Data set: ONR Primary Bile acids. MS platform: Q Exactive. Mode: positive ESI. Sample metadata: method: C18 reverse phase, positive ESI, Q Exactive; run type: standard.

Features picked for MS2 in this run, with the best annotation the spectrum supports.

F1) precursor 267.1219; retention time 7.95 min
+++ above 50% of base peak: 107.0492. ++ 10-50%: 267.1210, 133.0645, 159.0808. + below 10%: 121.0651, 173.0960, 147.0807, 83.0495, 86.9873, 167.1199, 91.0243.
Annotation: Composition C14H19O5+; not identified further.
Peak formulas, by exact mass: 107.0492 C7H7O+ | 121.0651 C8H9O+ | 133.0645 C9H9O+ | 147.0807 C10H11O+ | 159.0808 C11H11O+ | 173.0960 C12H13O+ | 267.1210 C14H19O5+ (precursor)

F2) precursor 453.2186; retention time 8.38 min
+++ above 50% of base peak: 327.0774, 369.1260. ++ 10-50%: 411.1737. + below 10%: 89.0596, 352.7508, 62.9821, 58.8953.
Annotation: C27H34O4P+; most likely C27H33O4P as [M+H]+. No structure assigned.
Peak formulas, by exact mass: 327.0774 C18H16O4P+ | 369.1260 C21H22O4P+ | 411.1737 C24H28O4P+
Chance of each structure for C27H33O4P [M+H]+: Tris(4-isopropylphenyl) phosphate, CC(C)c1ccc(OP(=O)(Oc2ccc(C(C)C)cc2)Oc2ccc(C(C)C)cc2)cc1 0.23 | Tris(2-isopropylphenyl) phosphate, CC(C)c1ccccc1OP(=O)(Oc1ccccc1C(C)C)Oc1ccccc1C(C)C 0.11 | something else 0.66

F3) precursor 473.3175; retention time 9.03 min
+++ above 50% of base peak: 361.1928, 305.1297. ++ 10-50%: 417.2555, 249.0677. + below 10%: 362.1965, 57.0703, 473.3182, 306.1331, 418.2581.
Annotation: C29H46O3P+; most likely C29H45O3P as [M+H]+. No structure assigned. Class: Benzene and substituted derivatives.
Peak formulas, by exact mass: 57.0703 C4H9+ | 249.0677 C13H14O3P+ | 305.1297 C17H22O3P+ | 361.1928 C21H30O3P+ | 417.2555 C25H38O3P+ | 473.3182 C29H46O3P+ (precursor)
Chance of each structure for C29H45O3P [M+H]+: CC(C)(C)c1ccc(OP(C)(=O)Oc2ccc(C(C)(C)C)cc2C(C)(C)C)c(C(C)(C)C)c1 0.25 | bis(2,4-ditert-butylphenyl) methyl phosphite, COP(Oc1ccc(C(C)(C)C)cc1C(C)(C)C)Oc1ccc(C(C)(C)C)cc1C(C)(C)C 0.14 | Cc1cc(C(C)(C)C)c(OP(O)Oc2ccc(C(C)(C)C)cc2C(C)(C)C)c(C(C)(C)C)c1 0.11 | something else 0.50

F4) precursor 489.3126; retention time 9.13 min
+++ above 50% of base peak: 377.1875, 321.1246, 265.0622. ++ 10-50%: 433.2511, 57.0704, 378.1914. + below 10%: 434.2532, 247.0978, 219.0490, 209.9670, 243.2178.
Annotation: C29H46O4P+; most likely C29H45O4P as [M+H]+. No structure assigned. Class: Organic phosphoric acids and derivatives.
Peak formulas, by exact mass: 57.0704 C4H9+ | 265.0622 C13H14O4P+ | 321.1246 C17H22O4P+ | 377.1875 C21H30O4P+ | 433.2511 C25H38O4P+
Chance of each structure for C29H45O4P [M+H]+: bis(2,4-ditert-butylphenyl) methyl phosphate, COP(=O)(Oc1ccc(C(C)(C)C)cc1C(C)(C)C)Oc1ccc(C(C)(C)C)cc1C(C)(C)C 0.30 | Cc1cc(C(C)(C)C)c(OP(=O)(O)Oc2ccc(C(C)(C)C)cc2C(C)(C)C)c(C(C)(C)C)c1 (in silico) 0.08 | something else 0.62

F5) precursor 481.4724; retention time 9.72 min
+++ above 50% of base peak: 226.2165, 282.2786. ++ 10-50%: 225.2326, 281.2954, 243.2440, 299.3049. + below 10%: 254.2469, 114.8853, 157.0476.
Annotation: C30H61N2O2+; most likely C30H60N2O2 as [M+H]+. No structure assigned.
Peak formulas, by exact mass: 225.2326 C14H29N2+ | 226.2165 C14H28NO+ | 243.2440 C14H31N2O+ | 254.2469 C16H32NO+ | 281.2954 C18H37N2+ | 282.2786 C18H36NO+ | 299.3049 C18H39N2O+
Chance of each structure for C30H60N2O2 [M+H]+: CCCCCCCCCCCCCCCC(=O)NCCNC(=O)CCCCCCCCCCC (in silico) 0.18 | something else 0.82

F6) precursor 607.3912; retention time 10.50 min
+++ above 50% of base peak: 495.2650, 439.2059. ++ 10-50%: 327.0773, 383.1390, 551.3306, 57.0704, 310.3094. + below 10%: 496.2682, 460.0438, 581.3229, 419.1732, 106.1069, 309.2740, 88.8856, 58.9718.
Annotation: C38H56O4P+; most likely C38H55O4P as [M+H]+. No structure assigned. Class: Organic phosphoric acids and derivatives.
Peak formulas, by exact mass: 57.0704 C4H9+ | 327.0773 C18H16O4P+ | 495.2650 C30H40O4P+ | 551.3306 C34H48O4P+
Chance of each structure for C38H55O4P [M+H]+: CC(C)(C)c1ccc(OP(=O)(Oc2ccc(C(C)(C)C)cc2C(C)(C)C)Oc2ccc(C(C)(C)C)cc2C(C)(C)C)cc1 (in silico) 0.15 | (2-tert-butylphenyl) bis(2,4-ditert-butylphenyl) phosphate, CC(C)(C)c1ccc(OP(=O)(Oc2ccccc2C(C)(C)C)Oc2ccc(C(C)(C)C)cc2C(C)(C)C)c(C(C)(C)C)c1 0.14 | something else 0.71

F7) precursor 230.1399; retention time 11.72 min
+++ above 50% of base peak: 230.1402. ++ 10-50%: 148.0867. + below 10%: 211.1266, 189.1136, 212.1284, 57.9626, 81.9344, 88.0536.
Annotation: C12H16N5+; most likely C12H15N5 as [M+H]+. No structure assigned. Class: Diazines.
Peak formulas, by exact mass: 148.0867 C8H10N3+ | 189.1136 C10H13N4+ | 230.1402 C12H16N5+ (precursor)
Chance of each structure for C12H15N5 [M+H]+: Cc1cc(Nc2cc(C)nc(C)n2)nc(C)n1 0.19 | Cc1cc(Nc2nc(C)cc(C)n2)nc(C)n1 (in silico) 0.06 | Cc1cc(C)nc(Nc2nc(C)cc(C)n2)n1 0.05 | Cc1cc(C)nc(Cc2nc(C)nc(C)n2)n1 0.03 | something else 0.67

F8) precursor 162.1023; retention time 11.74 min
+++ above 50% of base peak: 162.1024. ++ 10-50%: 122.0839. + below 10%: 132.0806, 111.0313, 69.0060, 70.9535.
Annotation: C9H12N3+; most likely C9H11N3 as [M+H]+. No structure assigned.
Peak formulas, by exact mass: 122.0839 C7H10N2+• | 162.1024 C9H12N3+ (precursor)

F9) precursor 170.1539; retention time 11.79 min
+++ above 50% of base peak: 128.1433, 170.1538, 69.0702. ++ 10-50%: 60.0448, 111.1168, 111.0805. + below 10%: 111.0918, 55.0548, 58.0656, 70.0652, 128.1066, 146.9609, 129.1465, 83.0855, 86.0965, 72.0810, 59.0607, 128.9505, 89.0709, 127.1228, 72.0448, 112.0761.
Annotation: Composition C10H20NO+; not identified further.
Peak formulas, by exact mass: 55.0548 C4H7+ | 58.0656 C3H8N+ | 60.0448 C2H6NO+ | 69.0702 C5H9+ | 70.0652 C4H8N+ | 111.0805 C7H11O+ | 111.1168 C8H15+ | 128.1066 C7H14NO+ | 128.1433 C8H18N+ | 170.1538 C10H20NO+ (precursor)

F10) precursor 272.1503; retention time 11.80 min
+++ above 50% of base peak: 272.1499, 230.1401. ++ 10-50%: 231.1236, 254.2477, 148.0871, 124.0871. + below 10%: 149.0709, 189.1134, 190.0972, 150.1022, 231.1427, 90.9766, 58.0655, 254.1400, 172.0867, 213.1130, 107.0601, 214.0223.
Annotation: Tentative composition C14H18N5O+. Another ion of the same compound would help confirm this.
Peak formulas, by exact mass: 124.0871 C6H10N3+ | 148.0871 C8H10N3+ | 149.0709 C8H9N2O+ | 150.1022 C8H12N3+ | 189.1134 C10H13N4+ | 190.0972 C10H12N3O+ | 230.1401 C12H16N5+ | 231.1236 C12H15N4O+ | 272.1499 C14H18N5O+ (precursor)

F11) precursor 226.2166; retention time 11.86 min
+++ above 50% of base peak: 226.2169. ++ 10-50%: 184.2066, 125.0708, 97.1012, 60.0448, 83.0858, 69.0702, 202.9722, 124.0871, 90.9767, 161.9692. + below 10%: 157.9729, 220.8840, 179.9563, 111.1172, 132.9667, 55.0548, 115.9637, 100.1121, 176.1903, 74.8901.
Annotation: Composition C14H28NO+; not identified further.
Peak formulas, by exact mass: 55.0548 C4H7+ | 60.0448 C2H6NO+ | 69.0702 C5H9+ | 83.0858 C6H11+ | 97.1012 C7H13+ | 100.1121 C6H14N+ | 111.1172 C8H15+ | 184.2066 C12H26N+ | 226.2169 C14H28NO+ (precursor)

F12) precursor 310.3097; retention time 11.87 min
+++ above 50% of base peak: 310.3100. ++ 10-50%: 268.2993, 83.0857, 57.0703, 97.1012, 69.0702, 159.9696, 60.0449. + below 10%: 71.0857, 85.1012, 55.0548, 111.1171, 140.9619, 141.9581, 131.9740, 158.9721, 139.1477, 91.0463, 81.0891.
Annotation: Composition C20H40NO+; not identified further.
Peak formulas, by exact mass: 55.0548 C4H7+ | 57.0703 C4H9+ | 60.0449 C2H6NO+ | 69.0702 C5H9+ | 71.0857 C5H11+ | 83.0857 C6H11+ | 85.1012 C6H13+ | 97.1012 C7H13+ | 111.1171 C8H15+ | 139.1477 C10H19+ | 268.2993 C18H38N+ | 310.3100 C20H40NO+ (precursor)
Chance of each structure for C20H39NO [M+H]+: N-[(Z)-octadec-9-enyl]acetamide, CCCCCCCCC=CCCCCCCCCNC(C)=O 0.30 | something else 0.70
